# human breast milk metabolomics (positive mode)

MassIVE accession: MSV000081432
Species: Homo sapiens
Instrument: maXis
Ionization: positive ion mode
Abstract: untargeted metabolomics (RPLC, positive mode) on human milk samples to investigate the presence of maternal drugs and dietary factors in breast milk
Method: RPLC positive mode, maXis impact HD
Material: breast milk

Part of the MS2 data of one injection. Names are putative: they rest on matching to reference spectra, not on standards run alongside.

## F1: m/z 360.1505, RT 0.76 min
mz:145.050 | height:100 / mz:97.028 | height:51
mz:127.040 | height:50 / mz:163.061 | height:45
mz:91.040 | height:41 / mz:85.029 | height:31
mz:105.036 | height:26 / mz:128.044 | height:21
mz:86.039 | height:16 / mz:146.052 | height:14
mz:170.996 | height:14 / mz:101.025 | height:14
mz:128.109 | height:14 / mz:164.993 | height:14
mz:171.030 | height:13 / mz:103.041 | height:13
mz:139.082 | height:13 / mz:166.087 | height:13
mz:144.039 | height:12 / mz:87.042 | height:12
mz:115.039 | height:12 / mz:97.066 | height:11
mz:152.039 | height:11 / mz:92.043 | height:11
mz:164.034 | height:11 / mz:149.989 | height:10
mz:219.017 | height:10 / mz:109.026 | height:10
Likely formula C12H22O11 ([M+NH4]+, ion C12H26NO11+). Estimated probability 0.90.
Annotated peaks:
  171.030 C7H7O5+
  166.087 C9H12NO2+
  164.034 C8H6NO3+
  163.061 C6H11O5+
  145.050 C6H9O4+
  127.040 C6H7O3+
  115.039 C5H7O3+
  103.041 C4H7O3+
  101.025 C4H5O3+
  97.066 C6H9O+
  97.028 C5H5O2+
  91.040 C3H7O3+
  85.029 C4H5O2+

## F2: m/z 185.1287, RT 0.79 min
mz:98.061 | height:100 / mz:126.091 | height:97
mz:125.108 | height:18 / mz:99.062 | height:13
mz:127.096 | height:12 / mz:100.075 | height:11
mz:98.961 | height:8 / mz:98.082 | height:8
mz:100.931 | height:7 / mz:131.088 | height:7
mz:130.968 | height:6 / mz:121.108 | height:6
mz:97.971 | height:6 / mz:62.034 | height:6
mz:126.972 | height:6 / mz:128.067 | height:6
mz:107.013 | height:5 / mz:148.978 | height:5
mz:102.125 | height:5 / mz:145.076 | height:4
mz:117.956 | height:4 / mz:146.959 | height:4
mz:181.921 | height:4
Likely formula C9H16N2O2 ([M+H]+, ion C9H17N2O2+). Estimated probability 0.93.
Annotated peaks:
  126.091 C7H12NO+ (loss of C2H5NO)
  125.108 C7H13N2+ (loss of C2H4O2)
  100.075 C5H10NO+ (loss of C4H7NO)
  98.061 C5H8NO+ (loss of C4H9NO)
Structure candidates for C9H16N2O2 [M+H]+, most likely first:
  48% N-[3-(2-oxopyrrolidin-1-yl)propyl]acetamide, CC(=O)NCCCN1CCCC1=O
  52% none of these

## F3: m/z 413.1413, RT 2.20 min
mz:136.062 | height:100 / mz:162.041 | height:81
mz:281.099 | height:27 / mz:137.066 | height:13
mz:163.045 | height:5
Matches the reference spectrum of N6-Threonylcarbamoyladenosine. Formula C15H20N6O8, ion [M+H]+, structure CC(O)C(NC(=O)Nc1ncnc2c1ncn2C1OC(CO)C(O)C1O)C(=O)O. A positional isomer or stereoisomer could give the same spectrum. (Purine nucleosides).
Annotated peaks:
  281.099 C10H13N6O4+ (piece *n1cnc2c(NC(=O)NC(C(=O)O)C(C)O)ncnc21)

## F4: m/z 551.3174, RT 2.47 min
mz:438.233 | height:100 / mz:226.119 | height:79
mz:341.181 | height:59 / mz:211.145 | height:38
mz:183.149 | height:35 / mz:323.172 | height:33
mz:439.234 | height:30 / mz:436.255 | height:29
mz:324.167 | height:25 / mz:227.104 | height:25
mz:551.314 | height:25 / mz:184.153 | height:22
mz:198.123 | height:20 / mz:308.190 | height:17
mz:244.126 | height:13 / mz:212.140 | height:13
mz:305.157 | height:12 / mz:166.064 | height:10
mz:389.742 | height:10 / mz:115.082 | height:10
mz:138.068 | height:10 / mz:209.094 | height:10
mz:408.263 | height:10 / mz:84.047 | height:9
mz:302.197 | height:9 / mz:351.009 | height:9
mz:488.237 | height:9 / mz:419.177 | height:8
Likely formula C26H42N6O7 ([M+H]+, ion C26H43N6O7+). Likely class: Polypeptides. Estimated probability 0.95.
Annotated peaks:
  551.314 C26H43N6O7+ (precursor)
  438.233 C20H32N5O6+
  436.255 C21H34N5O5+
  324.167 C14H22N5O4+
  323.172 C15H23N4O4+
  244.126 C5H18N5O6+
  226.119 C10H16N3O3+
  212.140 C10H18N3O2+
  211.145 C11H19N2O2+
  209.094 C10H13N2O3+
  198.123 C9H16N3O2+
  183.149 C10H19N2O+
  166.064 C12H8N+
Structure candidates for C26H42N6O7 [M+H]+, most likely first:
  8% CCC(C)C(N)C(=O)N1CCCC1C(=O)N1CCCC1C(=O)NC(CCC(N)=O)C(=O)N1CCCC1C(=O)O (in silico)
  4% CC(C)CC(N)C(=O)N1CCCC1C(=O)N1CCCC1C(=O)NC(CCC(N)=O)C(=O)N1CCCC1C(=O)O (in silico)
  88% none of these

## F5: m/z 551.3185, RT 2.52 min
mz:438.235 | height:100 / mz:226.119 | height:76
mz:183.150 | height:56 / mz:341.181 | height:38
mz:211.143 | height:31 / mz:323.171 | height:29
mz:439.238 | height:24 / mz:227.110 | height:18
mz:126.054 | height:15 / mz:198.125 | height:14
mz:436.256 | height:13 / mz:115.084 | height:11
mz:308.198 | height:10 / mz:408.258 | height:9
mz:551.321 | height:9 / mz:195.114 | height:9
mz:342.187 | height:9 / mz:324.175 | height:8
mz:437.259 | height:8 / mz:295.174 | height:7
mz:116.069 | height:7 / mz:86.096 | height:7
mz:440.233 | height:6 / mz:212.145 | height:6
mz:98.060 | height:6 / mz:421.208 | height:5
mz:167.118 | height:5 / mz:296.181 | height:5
Likely formula C26H42N6O7 ([M+H]+, ion C26H43N6O7+). Likely class: Polypeptides. Estimated probability 0.98.
Annotated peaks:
  551.321 C26H43N6O7+ (precursor)
  440.233 C23H30N5O4+
  437.259 C25H33N4O3+
  436.256 C21H34N5O5+
  421.208 C20H29N4O6+
  308.198 C16H26N3O3+
  296.181 C11H26N3O6+
  226.119 C10H16N3O3+
  198.125 C9H16N3O2+
  195.114 C10H15N2O2+
  183.150 C10H19N2O+
  167.118 C9H15N2O+
  98.060 C5H8NO+
  86.096 C5H12N+
Structure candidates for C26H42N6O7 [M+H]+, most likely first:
  8% CCC(C)C(N)C(=O)N1CCCC1C(=O)N1CCCC1C(=O)NC(CCC(N)=O)C(=O)N1CCCC1C(=O)O (in silico)
  4% CC(C)CC(N)C(=O)N1CCCC1C(=O)N1CCCC1C(=O)NC(CCC(N)=O)C(=O)N1CCCC1C(=O)O (in silico)
  88% none of these
